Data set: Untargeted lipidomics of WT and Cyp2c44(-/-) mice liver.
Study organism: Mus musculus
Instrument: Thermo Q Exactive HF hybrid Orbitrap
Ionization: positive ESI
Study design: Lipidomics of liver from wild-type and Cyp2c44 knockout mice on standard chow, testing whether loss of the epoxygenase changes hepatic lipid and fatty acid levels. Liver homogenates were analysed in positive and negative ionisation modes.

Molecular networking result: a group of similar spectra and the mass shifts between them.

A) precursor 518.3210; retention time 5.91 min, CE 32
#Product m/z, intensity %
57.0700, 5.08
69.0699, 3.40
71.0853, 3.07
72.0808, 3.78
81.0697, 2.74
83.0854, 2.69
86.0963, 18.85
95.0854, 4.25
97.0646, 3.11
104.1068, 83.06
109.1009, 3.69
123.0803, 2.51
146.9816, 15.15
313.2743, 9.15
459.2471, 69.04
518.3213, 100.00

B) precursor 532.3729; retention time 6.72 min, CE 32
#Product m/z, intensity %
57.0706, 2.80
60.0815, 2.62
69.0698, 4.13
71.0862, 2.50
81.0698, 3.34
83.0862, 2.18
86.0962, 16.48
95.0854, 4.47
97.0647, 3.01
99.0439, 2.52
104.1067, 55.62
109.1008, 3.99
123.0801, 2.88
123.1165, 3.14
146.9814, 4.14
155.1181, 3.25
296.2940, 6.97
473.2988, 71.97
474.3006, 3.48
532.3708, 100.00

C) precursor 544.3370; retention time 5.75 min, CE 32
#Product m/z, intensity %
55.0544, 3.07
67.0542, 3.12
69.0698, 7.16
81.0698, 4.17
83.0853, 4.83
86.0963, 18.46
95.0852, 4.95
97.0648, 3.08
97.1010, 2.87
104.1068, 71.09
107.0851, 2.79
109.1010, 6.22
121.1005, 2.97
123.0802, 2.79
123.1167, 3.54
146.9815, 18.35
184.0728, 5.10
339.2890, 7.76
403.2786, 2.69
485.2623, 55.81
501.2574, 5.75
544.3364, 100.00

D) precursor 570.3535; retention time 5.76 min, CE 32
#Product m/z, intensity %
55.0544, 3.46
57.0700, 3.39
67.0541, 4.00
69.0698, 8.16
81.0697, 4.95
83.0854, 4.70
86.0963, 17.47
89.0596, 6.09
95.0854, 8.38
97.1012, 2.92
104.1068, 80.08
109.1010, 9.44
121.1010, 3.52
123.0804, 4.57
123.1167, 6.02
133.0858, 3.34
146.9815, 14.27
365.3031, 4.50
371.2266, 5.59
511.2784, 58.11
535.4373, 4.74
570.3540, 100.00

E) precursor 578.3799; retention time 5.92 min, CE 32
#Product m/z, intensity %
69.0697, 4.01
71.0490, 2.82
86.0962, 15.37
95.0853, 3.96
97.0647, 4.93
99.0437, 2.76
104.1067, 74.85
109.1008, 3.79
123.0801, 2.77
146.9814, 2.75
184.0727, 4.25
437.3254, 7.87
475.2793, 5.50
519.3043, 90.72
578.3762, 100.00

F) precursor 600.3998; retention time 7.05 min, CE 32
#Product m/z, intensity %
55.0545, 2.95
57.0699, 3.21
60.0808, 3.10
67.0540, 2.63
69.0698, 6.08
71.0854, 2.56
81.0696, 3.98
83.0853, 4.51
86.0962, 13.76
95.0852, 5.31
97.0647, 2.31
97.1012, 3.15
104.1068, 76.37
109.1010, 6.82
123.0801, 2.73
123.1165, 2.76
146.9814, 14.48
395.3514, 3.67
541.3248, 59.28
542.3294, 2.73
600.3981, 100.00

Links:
F = A +C6H10 (82.0788)
F = C +C4H8 (56.0628)
F = B +C4H4O (68.0270)
F = D +C2H6 (30.0463)
E = A +C3H8O (60.0589)

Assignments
F: [M+Na]+ of LPC 22:1, C30H60NO7P.
A: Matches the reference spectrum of LPC 16:0: C24H50NO7P, ion [M+Na]+.
C: C26H52NO7P, [M+Na]+: LPC 18:1 or an isomer (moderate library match).
B: Tentative: LPC O-18:0 (C26H56NO6P, [M+Na]+). The spectrum gives chain length, not branching or attachment site.
D: C28H54NNaO7P+; most likely C28H54NO7P as [M+Na]+. No structure assigned. Class: Glycerophospholipids.
E: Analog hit: LPC O-18:0 | [M+Na]+ | delta +46.0055 | +CH2O2. 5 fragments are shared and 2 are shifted. Ion C27H58NNaO8P+, neutral C27H58NO8P. The formula is firmer than the structure.
